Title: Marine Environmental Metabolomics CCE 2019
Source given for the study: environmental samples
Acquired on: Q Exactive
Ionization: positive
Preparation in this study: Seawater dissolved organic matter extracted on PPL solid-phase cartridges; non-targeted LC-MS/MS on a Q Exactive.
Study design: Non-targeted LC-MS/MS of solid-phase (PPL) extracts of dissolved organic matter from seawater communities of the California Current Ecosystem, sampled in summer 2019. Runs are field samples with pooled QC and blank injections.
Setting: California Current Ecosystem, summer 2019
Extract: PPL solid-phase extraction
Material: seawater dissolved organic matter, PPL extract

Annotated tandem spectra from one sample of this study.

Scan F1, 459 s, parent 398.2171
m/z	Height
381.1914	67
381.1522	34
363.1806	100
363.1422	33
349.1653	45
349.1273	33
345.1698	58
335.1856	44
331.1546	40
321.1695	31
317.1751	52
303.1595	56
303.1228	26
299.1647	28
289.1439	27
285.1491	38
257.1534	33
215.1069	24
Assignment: Ion C20H32NO7+, likely [M+NH4]+ of C20H28O7; structure open.
Fragment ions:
- 381.1914 C20H29O7+ loss of NH3
- 363.1806 C20H27O6+ loss of H2O + NH3
- 349.1653 C19H25O6+ loss of CH7NO
- 345.1698 C20H25O5+ loss of 2 H2O + NH3
- 335.1856 C19H27O5+ loss of CH5NO2
- 331.1546 C19H23O5+ loss of CH9NO2
- 317.1751 C19H25O4+ loss of CH7NO3
- 303.1595 C18H23O4+ loss of C2H9NO3
- 303.1228 C17H19O5+ loss of C3H13NO2
- 299.1647 C19H23O3+ loss of CH9NO4
- 289.1439 C17H21O4+
- 285.1491 C18H21O3+
- 215.1069 C14H15O2+

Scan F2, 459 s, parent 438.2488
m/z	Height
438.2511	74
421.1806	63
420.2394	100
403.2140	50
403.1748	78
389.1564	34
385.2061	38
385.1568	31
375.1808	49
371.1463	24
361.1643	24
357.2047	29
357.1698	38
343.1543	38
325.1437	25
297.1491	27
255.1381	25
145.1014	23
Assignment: The ion is C23H36NO7+.
Fragment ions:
- 438.2511 precursor
- 420.2394 C23H34NO6+ loss of H2O
- 403.2140 C23H31O6+ loss of H2O + NH3
- 375.1808 C21H27O6+ loss of C2H9NO
- 357.1698 C21H25O5+ loss of C2H11NO2
- 343.1543 C20H23O5+ loss of C3H13NO2
- 325.1437 C20H21O4+
- 145.1014 C11H13+

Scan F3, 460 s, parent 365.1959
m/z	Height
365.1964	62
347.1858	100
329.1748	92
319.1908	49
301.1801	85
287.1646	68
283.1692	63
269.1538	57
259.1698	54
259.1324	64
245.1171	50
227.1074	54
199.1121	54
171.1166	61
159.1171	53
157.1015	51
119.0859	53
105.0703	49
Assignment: Ion C20H29O6+, likely [M+H]+ of C20H28O6; structure open.
Fragment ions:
- 365.1964 precursor
- 347.1858 C20H27O5+ loss of H2O
- 329.1748 C20H25O4+ loss of 2 H2O
- 319.1908 C19H27O4+ loss of CH2O2
- 301.1801 C19H25O3+ loss of CH2O2 + H2O
- 287.1646 C18H23O3+ loss of C2H6O3
- 283.1692 C19H23O2+ loss of CH6O4
- 269.1538 C18H21O2+ loss of C2H8O4
- 259.1698 C17H23O2+
- 199.1121 C14H15O+
- 171.1166 C13H15+
- 159.1171 C12H15+
- 157.1015 C12H13+
- 119.0859 C9H11+
- 105.0703 C8H9+

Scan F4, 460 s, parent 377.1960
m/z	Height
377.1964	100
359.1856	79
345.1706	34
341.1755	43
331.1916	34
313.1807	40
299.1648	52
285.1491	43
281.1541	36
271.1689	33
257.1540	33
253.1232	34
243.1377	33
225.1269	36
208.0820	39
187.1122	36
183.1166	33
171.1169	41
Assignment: The ion is C21H29O6+. Likely class: Prenol lipids. May be an in-source fragment.
Fragment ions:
- 377.1964 precursor
- 359.1856 C21H27O5+ loss of H2O
- 345.1706 C20H25O5+ loss of CH4O
- 341.1755 C21H25O4+ loss of 2 H2O
- 331.1916 C20H27O4+ loss of CH2O2
- 313.1807 C20H25O3+ loss of CH2O2 + H2O
- 299.1648 C19H23O3+ loss of C2H6O3
- 285.1491 C18H21O3+ loss of C3H8O3
- 281.1541 C19H21O2+ loss of C2H8O4
- 257.1540 C17H21O2+
- 187.1122 C13H15O+
- 183.1166 C14H15+
- 171.1169 C13H15+

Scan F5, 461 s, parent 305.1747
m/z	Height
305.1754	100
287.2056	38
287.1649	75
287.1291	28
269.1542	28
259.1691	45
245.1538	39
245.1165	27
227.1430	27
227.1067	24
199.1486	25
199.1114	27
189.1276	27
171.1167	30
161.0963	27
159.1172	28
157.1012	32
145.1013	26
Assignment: The ion is C18H25O4+.
Fragment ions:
- 305.1754 precursor
- 287.1649 C18H23O3+ loss of H2O
- 269.1542 C18H21O2+ loss of 2 H2O
- 245.1538 C16H21O2+ loss of C2H4O2
- 227.1067 C15H15O2+ loss of C3H10O2
- 199.1486 C15H19+
- 189.1276 C13H17O+
- 171.1167 C13H15+
- 161.0963 C11H13O+
- 159.1172 C12H15+
- 157.1012 C12H13+
- 145.1013 C11H13+

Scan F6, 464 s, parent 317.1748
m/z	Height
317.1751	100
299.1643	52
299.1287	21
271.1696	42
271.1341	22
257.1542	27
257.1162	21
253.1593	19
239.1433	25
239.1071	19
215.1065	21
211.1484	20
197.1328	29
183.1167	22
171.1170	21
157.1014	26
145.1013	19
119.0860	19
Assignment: The ion is C19H25O4+.
Fragment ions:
- 317.1751 precursor
- 299.1643 C19H23O3+ loss of H2O
- 271.1696 C18H23O2+ loss of CH2O2
- 271.1341 C17H19O3+ loss of C2H6O
- 257.1542 C17H21O2+ loss of C2H4O2
- 253.1593 C18H21O+ loss of CH2O2 + H2O
- 239.1433 C17H19O+ loss of C2H6O3
- 239.1071 C16H15O2+ loss of C3H10O2
- 211.1484 C16H19+
- 197.1328 C15H17+
- 183.1167 C14H15+
- 171.1170 C13H15+
- 157.1014 C12H13+
- 145.1013 C11H13+
- 119.0860 C9H11+

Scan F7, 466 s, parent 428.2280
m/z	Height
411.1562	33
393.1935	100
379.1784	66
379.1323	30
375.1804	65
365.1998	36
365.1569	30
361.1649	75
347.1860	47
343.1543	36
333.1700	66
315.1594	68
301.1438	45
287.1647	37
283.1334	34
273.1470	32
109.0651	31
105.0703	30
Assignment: Ion C21H34NO8+, likely [M+NH4]+ of C21H30O8; structure open.
Fragment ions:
- 393.1935 C21H29O7+ loss of H2O + NH3
- 379.1784 C20H27O7+ loss of CH7NO
- 375.1804 C21H27O6+ loss of 2 H2O + NH3
- 361.1649 C20H25O6+ loss of CH9NO2
- 347.1860 C20H27O5+ loss of CH7NO3
- 343.1543 C20H23O5+ loss of CH11NO3
- 333.1700 C19H25O5+ loss of C2H9NO3
- 315.1594 C19H23O4+
- 301.1438 C18H21O4+
- 287.1647 C18H23O3+
- 283.1334 C18H19O3+
- 109.0651 C7H9O+
- 105.0703 C8H9+

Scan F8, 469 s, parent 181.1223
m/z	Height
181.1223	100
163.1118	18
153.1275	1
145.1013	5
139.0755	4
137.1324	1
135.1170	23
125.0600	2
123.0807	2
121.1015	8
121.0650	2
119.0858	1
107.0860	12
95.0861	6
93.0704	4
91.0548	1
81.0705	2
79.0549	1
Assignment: Dihydroactinidiolide, C11H16O2, [M+H]+, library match (level 2). SMILES O1C(=O)C=C2C(C)(C)CCCC12C. (Benzofurans).
Fragment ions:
- 181.1223 precursor
- 163.1118 C11H15O+ loss of H2O
- 153.1275 C10H17O+ loss of CO
- 145.1013 C11H13+ loss of 2 H2O
- 139.0755 C8H11O2+ loss of C3H6
- 137.1324 C10H17+ loss of CO2
- 135.1170 C10H15+ loss of CH2O2
- 125.0600 C7H9O2+ loss of C4H8
- 123.0807 C8H11O+ loss of C3H6O
- 121.1015 C9H13+ loss of C2H4O2
- 121.0650 C8H9O+ loss of C3H8O
- 119.0858 C9H11+ loss of C2H6O2
- 107.0860 C8H11+ loss of C3H6O2
- 95.0861 C7H11+ loss of C4H6O2
- 93.0704 C7H9+ loss of C4H8O2
- 91.0548 C7H7+ loss of C4H10O2
- 81.0705 C6H9+
- 79.0549 C6H7+

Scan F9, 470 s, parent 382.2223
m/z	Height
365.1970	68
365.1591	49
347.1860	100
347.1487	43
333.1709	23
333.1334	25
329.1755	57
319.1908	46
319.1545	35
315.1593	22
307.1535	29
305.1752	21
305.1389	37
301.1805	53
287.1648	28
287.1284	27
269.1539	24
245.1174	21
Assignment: Ion C20H32NO6+, likely [M+NH4]+ of C20H28O6; structure open.
Fragment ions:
- 365.1970 C20H29O6+ loss of NH3
- 347.1860 C20H27O5+ loss of H2O + NH3
- 333.1709 C19H25O5+ loss of CH7NO
- 329.1755 C20H25O4+ loss of 2 H2O + NH3
- 319.1908 C19H27O4+ loss of CH5NO2
- 319.1545 C18H23O5+ loss of C2H9NO
- 315.1593 C19H23O4+ loss of CH9NO2
- 305.1752 C18H25O4+ loss of C2H7NO2
- 305.1389 C17H21O5+ loss of C3H11NO
- 301.1805 C19H25O3+ loss of CH7NO3
- 287.1648 C18H23O3+ loss of C2H9NO3
- 287.1284 C17H19O4+ loss of C3H13NO2
- 269.1539 C18H21O2+

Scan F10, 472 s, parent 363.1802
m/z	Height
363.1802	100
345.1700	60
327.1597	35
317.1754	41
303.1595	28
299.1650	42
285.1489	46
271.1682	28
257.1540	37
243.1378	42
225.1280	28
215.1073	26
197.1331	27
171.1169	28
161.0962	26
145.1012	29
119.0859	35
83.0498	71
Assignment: The ion is C20H27O6+.
Fragment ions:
- 363.1802 precursor
- 345.1700 C20H25O5+ loss of H2O
- 327.1597 C20H23O4+ loss of 2 H2O
- 317.1754 C19H25O4+ loss of CH2O2
- 303.1595 C18H23O4+ loss of C2H4O2
- 299.1650 C19H23O3+ loss of CH2O2 + H2O
- 285.1489 C18H21O3+ loss of C2H6O3
- 257.1540 C17H21O2+
- 225.1280 C16H17O+
- 215.1073 C14H15O2+
- 197.1331 C15H17+
- 171.1169 C13H15+
- 161.0962 C11H13O+
- 145.1012 C11H13+
- 119.0859 C9H11+
- 83.0498 C5H7O+

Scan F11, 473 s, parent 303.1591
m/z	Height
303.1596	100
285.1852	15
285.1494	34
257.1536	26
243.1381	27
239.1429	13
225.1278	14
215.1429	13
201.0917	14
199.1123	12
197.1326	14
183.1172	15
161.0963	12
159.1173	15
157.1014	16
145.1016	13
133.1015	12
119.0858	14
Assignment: The ion is C18H23O4+.
Fragment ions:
- 303.1596 precursor
- 285.1494 C18H21O3+ loss of H2O
- 257.1536 C17H21O2+ loss of CH2O2
- 243.1381 C16H19O2+ loss of C2H4O2
- 225.1278 C16H17O+ loss of C2H6O3
- 201.0917 C13H13O2+
- 199.1123 C14H15O+
- 197.1326 C15H17+
- 183.1172 C14H15+
- 161.0963 C11H13O+
- 159.1173 C12H15+
- 157.1014 C12H13+
- 145.1016 C11H13+
- 133.1015 C10H13+
- 119.0858 C9H11+

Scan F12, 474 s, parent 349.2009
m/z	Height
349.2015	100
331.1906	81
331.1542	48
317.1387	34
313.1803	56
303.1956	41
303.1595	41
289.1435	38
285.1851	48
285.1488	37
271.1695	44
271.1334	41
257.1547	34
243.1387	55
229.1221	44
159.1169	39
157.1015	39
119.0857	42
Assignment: The ion is C20H29O5+.
Fragment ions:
- 349.2015 precursor
- 331.1906 C20H27O4+ loss of H2O
- 313.1803 C20H25O3+ loss of 2 H2O
- 303.1956 C19H27O3+ loss of CH2O2
- 303.1595 C18H23O4+ loss of C2H6O
- 289.1435 C17H21O4+ loss of C3H8O
- 285.1851 C19H25O2+ loss of CH2O2 + H2O
- 285.1488 C18H21O3+ loss of C2H8O2
- 271.1695 C18H23O2+ loss of C2H6O3
- 271.1334 C17H19O3+ loss of C3H10O2
- 257.1547 C17H21O2+ loss of C3H8O3
- 243.1387 C16H19O2+
- 159.1169 C12H15+
- 157.1015 C12H13+
- 119.0857 C9H11+

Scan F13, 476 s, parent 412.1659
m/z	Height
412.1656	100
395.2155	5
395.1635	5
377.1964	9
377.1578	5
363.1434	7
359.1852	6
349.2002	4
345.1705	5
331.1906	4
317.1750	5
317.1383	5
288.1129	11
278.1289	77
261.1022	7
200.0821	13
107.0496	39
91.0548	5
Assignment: Coelenteramide, O=C(Cc1ccc(O)cc1)Nc1ncc(-c2ccc(O)cc2)nc1Cc1ccccc1; C25H21N3O3, [M+H]+. No standard was run. Likely class: Benzene and substituted derivatives.
Fragment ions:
- 412.1656 precursor
- 278.1289 C17H16N3O+ from *Nc1ncc(-c2ccc(O)cc2)nc1Cc1ccccc1
- 261.1022 C17H13N2O+ from *c1ncc(-c2ccc(O)cc2)nc1Cc1ccccc1
- 200.0821 C11H10N3O+
- 107.0496 C7H7O+ hydroxybenzyl
- 91.0548 C7H7+ benzyl/tropylium
Structure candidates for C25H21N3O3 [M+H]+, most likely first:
- Coelenteramide, O=C(Cc1ccc(O)cc1)Nc1ncc(-c2ccc(O)cc2)nc1Cc1ccccc1: 0.98
- something else: 0.02

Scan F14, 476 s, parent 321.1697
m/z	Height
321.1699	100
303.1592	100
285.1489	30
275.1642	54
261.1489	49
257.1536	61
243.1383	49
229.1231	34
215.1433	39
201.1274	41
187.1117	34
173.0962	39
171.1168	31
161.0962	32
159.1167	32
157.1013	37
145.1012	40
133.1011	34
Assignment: The ion is C18H25O5+.
Fragment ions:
- 321.1699 precursor
- 303.1592 C18H23O4+ loss of H2O
- 285.1489 C18H21O3+ loss of 2 H2O
- 275.1642 C17H23O3+ loss of CH2O2
- 261.1489 C16H21O3+ loss of C2H4O2
- 257.1536 C17H21O2+ loss of CH2O2 + H2O
- 243.1383 C16H19O2+ loss of C2H6O3
- 229.1231 C15H17O2+ loss of C3H8O3
- 215.1433 C15H19O+
- 201.1274 C14H17O+
- 187.1117 C13H15O+
- 171.1168 C13H15+
- 161.0962 C11H13O+
- 159.1167 C12H15+
- 157.1013 C12H13+
- 145.1012 C11H13+
- 133.1011 C10H13+

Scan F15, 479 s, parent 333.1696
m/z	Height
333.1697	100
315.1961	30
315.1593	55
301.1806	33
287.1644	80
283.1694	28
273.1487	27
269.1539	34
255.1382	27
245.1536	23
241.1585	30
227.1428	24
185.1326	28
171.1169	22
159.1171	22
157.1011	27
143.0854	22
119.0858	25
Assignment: The ion is C19H25O5+.
Fragment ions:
- 333.1697 precursor
- 315.1593 C19H23O4+ loss of H2O
- 287.1644 C18H23O3+ loss of CH2O2
- 273.1487 C17H21O3+ loss of C2H4O2
- 269.1539 C18H21O2+ loss of CH2O2 + H2O
- 255.1382 C17H19O2+ loss of C2H6O3
- 245.1536 C16H21O2+ loss of C3H4O3
- 185.1326 C14H17+
- 171.1169 C13H15+
- 159.1171 C12H15+
- 157.1011 C12H13+
- 143.0854 C11H11+
- 119.0858 C9H11+

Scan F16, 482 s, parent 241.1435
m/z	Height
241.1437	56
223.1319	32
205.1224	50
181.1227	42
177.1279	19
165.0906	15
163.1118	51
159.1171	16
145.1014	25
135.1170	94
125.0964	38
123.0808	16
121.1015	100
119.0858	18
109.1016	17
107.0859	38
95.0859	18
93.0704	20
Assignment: Ion C13H21O4+, likely [M+H]+ of C13H20O4; structure open.
Fragment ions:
- 241.1437 precursor
- 205.1224 C13H17O2+ loss of 2 H2O
- 181.1227 C11H17O2+ loss of C2H4O2
- 177.1279 C12H17O+ loss of CH2O2 + H2O
- 163.1118 C11H15O+ loss of C2H6O3
- 159.1171 C12H15+ loss of CH6O4
- 145.1014 C11H13+ loss of C2H8O4
- 135.1170 C10H15+
- 125.0964 C8H13O+
- 123.0808 C8H11O+
- 121.1015 C9H13+
- 119.0858 C9H11+
- 109.1016 C8H13+
- 107.0859 C8H11+
- 95.0859 C7H11+
- 93.0704 C7H9+

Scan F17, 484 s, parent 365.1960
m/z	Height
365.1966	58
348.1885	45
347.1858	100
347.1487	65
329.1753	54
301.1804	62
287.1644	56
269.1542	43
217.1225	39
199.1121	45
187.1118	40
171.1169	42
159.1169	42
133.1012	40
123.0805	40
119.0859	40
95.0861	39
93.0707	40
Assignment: Ion C20H29O6+, likely [M+H]+ of C20H28O6; structure open.
Fragment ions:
- 365.1966 precursor
- 347.1858 C20H27O5+ loss of H2O
- 329.1753 C20H25O4+ loss of 2 H2O
- 301.1804 C19H25O3+ loss of CH2O2 + H2O
- 287.1644 C18H23O3+ loss of C2H6O3
- 269.1542 C18H21O2+ loss of C2H8O4
- 217.1225 C14H17O2+
- 199.1121 C14H15O+
- 187.1118 C13H15O+
- 171.1169 C13H15+
- 159.1169 C12H15+
- 133.1012 C10H13+
- 123.0805 C8H11O+
- 119.0859 C9H11+
- 95.0861 C7H11+
- 93.0707 C7H9+

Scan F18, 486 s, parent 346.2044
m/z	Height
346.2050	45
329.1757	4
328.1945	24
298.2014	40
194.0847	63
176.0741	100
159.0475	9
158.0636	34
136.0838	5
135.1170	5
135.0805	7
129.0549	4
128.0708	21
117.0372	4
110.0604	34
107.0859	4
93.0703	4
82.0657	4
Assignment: Tentative composition C17H32NO4S+.
Fragment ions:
- 346.2050 precursor
- 328.1945 C17H30NO3S+ loss of H2O
- 298.2014 C16H28NO4+ loss of CH4S
- 194.0847 C7H16NO3S+
- 176.0741 C7H14NO2S+
- 159.0475 C7H11O2S+
- 158.0636 C7H12NOS+
- 135.1170 C10H15+
- 135.0805 C9H11O+
- 129.0549 C6H9O3+
- 128.0708 C6H10NO2+
- 110.0604 C6H8NO+
- 107.0859 C8H11+

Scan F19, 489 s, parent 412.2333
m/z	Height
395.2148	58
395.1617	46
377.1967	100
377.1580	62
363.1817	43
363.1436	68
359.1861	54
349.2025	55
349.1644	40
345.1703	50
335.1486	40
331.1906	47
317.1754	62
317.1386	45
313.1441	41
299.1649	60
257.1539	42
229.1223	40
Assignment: Ion C21H34NO7+, likely [M+NH4]+ of C21H30O7; structure open.
Fragment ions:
- 377.1967 C21H29O6+ loss of H2O + NH3
- 363.1817 C20H27O6+ loss of CH7NO
- 359.1861 C21H27O5+ loss of 2 H2O + NH3
- 349.2025 C20H29O5+ loss of CH5NO2
- 345.1703 C20H25O5+ loss of CH9NO2
- 331.1906 C20H27O4+ loss of CH7NO3
- 317.1754 C19H25O4+ loss of C2H9NO3
- 317.1386 C18H21O5+ loss of C3H13NO2
- 313.1441 C19H21O4+ loss of C2H13NO3
- 299.1649 C19H23O3+

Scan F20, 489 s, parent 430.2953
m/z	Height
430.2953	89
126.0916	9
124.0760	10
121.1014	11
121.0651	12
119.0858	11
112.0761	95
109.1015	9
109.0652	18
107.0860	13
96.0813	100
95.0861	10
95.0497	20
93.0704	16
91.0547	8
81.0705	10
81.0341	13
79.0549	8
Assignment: The ion is C26H40NO4+.
Fragment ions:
- 430.2953 precursor
- 126.0916 C7H12NO+
- 124.0760 C7H10NO+
- 121.1014 C9H13+
- 121.0651 C8H9O+
- 119.0858 C9H11+
- 112.0761 C6H10NO+
- 109.1015 C8H13+
- 109.0652 C7H9O+
- 107.0860 C8H11+
- 96.0813 C6H10N+
- 95.0861 C7H11+
- 95.0497 C6H7O+
- 93.0704 C7H9+
- 91.0547 C7H7+
- 81.0705 C6H9+
- 81.0341 C5H5O+
- 79.0549 C6H7+

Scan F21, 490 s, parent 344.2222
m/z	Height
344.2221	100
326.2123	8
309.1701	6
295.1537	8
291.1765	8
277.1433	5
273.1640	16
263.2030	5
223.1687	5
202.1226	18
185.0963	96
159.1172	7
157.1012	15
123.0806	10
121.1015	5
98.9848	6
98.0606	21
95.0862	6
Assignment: The ion is C21H30NO3+.
Fragment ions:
- 344.2221 precursor
- 326.2123 C21H28NO2+ loss of H2O
- 291.1765 C21H23O+ loss of 2 H2O + NH3
- 273.1640 C21H21+ loss of H9NO3
- 202.1226 C13H16NO+
- 185.0963 C13H13O+
- 159.1172 C12H15+
- 157.1012 C12H13+
- 123.0806 C8H11O+
- 121.1015 C9H13+
- 98.0606 C5H8NO+
- 95.0862 C7H11+

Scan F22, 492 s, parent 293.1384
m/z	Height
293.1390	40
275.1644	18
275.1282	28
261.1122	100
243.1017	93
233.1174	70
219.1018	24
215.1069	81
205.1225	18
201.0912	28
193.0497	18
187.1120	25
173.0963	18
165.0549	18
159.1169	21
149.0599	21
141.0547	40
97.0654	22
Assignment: The ion is C16H21O5+.
Fragment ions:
- 293.1390 precursor
- 275.1282 C16H19O4+ loss of H2O
- 261.1122 C15H17O4+ loss of CH4O
- 243.1017 C15H15O3+ loss of CH6O2
- 233.1174 C14H17O3+ loss of C2H4O2
- 219.1018 C13H15O3+ loss of C3H6O2
- 215.1069 C14H15O2+ loss of C2H6O3
- 205.1225 C13H17O2+ loss of C3H4O3
- 201.0912 C13H13O2+ loss of C3H8O3
- 193.0497 C10H9O4+
- 187.1120 C13H15O+
- 165.0549 C9H9O3+
- 159.1169 C12H15+
- 149.0599 C9H9O2+
- 141.0547 C7H9O3+
- 97.0654 C6H9O+

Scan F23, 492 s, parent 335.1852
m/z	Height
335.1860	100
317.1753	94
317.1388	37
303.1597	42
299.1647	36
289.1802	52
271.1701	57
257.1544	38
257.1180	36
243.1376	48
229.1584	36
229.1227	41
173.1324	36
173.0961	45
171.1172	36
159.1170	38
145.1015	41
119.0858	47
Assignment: The ion is C19H27O5+.
Fragment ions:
- 335.1860 precursor
- 317.1753 C19H25O4+ loss of H2O
- 303.1597 C18H23O4+ loss of CH4O
- 299.1647 C19H23O3+ loss of 2 H2O
- 289.1802 C18H25O3+ loss of CH2O2
- 271.1701 C18H23O2+ loss of CH2O2 + H2O
- 257.1544 C17H21O2+ loss of C2H6O3
- 257.1180 C16H17O3+ loss of C3H10O2
- 229.1227 C15H17O2+
- 173.1324 C13H17+
- 171.1172 C13H15+
- 159.1170 C12H15+
- 145.1015 C11H13+
- 119.0858 C9H11+

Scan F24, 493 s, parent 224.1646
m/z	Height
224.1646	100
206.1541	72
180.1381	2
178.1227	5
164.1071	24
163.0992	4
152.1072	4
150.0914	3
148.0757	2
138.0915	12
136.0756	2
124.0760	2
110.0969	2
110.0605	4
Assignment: Ion C13H22NO2+, likely [M+H]+ of C13H21NO2; structure open.
Fragment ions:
- 224.1646 precursor
- 206.1541 C13H20NO+ loss of H2O
- 178.1227 C11H16NO+ loss of C2H6O
- 164.1071 C10H14NO+ loss of C3H8O
- 152.1072 C9H14NO+ loss of C4H8O
- 150.0914 C9H12NO+ loss of C4H10O
- 138.0915 C8H12NO+ loss of C5H10O
- 110.0605 C6H8NO+

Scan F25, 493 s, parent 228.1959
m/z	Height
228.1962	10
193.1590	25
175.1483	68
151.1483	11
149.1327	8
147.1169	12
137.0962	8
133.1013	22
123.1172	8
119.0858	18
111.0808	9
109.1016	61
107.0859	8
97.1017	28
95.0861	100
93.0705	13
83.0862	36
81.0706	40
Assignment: The ion is C13H26NO2+. Likely class: Fatty Acyls.
Fragment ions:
- 228.1962 precursor
- 193.1590 C13H21O+ loss of H2O + NH3
- 175.1483 C13H19+ loss of 2 H2O + NH3
- 151.1483 C11H19+ loss of C2H7NO2
- 149.1327 C11H17+ loss of C2H9NO2
- 147.1169 C11H15+ loss of C2H11NO2
- 133.1013 C10H13+ loss of C3H13NO2
- 123.1172 C9H15+
- 119.0858 C9H11+
- 111.0808 C7H11O+
- 109.1016 C8H13+
- 107.0859 C8H11+
- 97.1017 C7H13+
- 95.0861 C7H11+
- 93.0705 C7H9+
- 83.0862 C6H11+
- 81.0706 C6H9+

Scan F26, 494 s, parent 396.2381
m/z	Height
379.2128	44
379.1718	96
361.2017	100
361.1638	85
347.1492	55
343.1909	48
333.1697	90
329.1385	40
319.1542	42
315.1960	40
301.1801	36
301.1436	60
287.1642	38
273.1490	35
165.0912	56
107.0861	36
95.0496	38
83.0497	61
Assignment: Ion C21H34NO6+, likely [M+NH4]+ of C21H30O6; structure open.
Fragment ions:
- 379.2128 C21H31O6+ loss of NH3
- 361.2017 C21H29O5+ loss of H2O + NH3
- 343.1909 C21H27O4+ loss of 2 H2O + NH3
- 333.1697 C19H25O5+ loss of C2H9NO
- 319.1542 C18H23O5+ loss of C3H11NO
- 315.1960 C20H27O3+ loss of CH7NO3
- 301.1801 C19H25O3+ loss of C2H9NO3
- 301.1436 C18H21O4+ loss of C3H13NO2
- 287.1642 C18H23O3+
- 165.0912 C10H13O2+
- 107.0861 C8H11+
- 95.0496 C6H7O+
- 83.0497 C5H7O+

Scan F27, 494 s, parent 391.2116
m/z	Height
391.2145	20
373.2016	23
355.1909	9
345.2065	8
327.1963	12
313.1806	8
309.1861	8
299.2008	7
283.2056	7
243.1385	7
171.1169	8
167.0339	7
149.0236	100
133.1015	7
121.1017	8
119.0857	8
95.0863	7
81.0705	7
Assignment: The ion is C22H31O6+.
Fragment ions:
- 391.2145 precursor
- 373.2016 C22H29O5+ loss of H2O
- 355.1909 C22H27O4+ loss of 2 H2O
- 345.2065 C21H29O4+ loss of CH2O2
- 327.1963 C21H27O3+ loss of CH2O2 + H2O
- 313.1806 C20H25O3+ loss of C2H6O3
- 309.1861 C21H25O2+ loss of CH6O4
- 299.2008 C20H27O2+ loss of C2H4O4
- 243.1385 C16H19O2+
- 171.1169 C13H15+
- 167.0339 C8H7O4+
- 149.0236 C8H5O3+
- 133.1015 C10H13+
- 121.1017 C9H13+
- 119.0857 C9H11+
- 95.0863 C7H11+
- 81.0705 C6H9+

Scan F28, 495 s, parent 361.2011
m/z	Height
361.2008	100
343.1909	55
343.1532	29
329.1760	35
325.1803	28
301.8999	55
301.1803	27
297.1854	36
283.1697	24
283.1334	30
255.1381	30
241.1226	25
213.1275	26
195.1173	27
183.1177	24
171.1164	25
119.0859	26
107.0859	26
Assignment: The ion is C21H29O5+.
Fragment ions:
- 361.2008 precursor
- 343.1909 C21H27O4+ loss of H2O
- 329.1760 C20H25O4+ loss of CH4O
- 325.1803 C21H25O3+ loss of 2 H2O
- 301.1803 C19H25O3+ loss of C2H4O2
- 297.1854 C20H25O2+ loss of CH2O2 + H2O
- 283.1697 C19H23O2+ loss of C2H6O3
- 283.1334 C18H19O3+ loss of C3H10O2
- 255.1381 C17H19O2+
- 241.1226 C16H17O2+
- 213.1275 C15H17O+
- 195.1173 C15H15+
- 183.1177 C14H15+
- 119.0859 C9H11+
- 107.0859 C8H11+

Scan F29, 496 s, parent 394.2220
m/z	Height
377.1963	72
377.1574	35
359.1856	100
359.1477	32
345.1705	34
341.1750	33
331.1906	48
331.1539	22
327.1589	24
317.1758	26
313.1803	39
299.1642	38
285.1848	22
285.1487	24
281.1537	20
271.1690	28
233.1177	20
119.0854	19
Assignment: Ion C21H32NO6+, likely [M+NH4]+ of C21H28O6; structure open.
Fragment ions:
- 377.1963 C21H29O6+ loss of NH3
- 359.1856 C21H27O5+ loss of H2O + NH3
- 345.1705 C20H25O5+ loss of CH7NO
- 341.1750 C21H25O4+ loss of 2 H2O + NH3
- 331.1906 C20H27O4+ loss of CH5NO2
- 317.1758 C19H25O4+ loss of C2H7NO2
- 313.1803 C20H25O3+ loss of CH7NO3
- 299.1642 C19H23O3+ loss of C2H9NO3
- 285.1487 C18H21O3+
- 281.1537 C19H21O2+
- 233.1177 C14H17O3+
- 119.0854 C9H11+
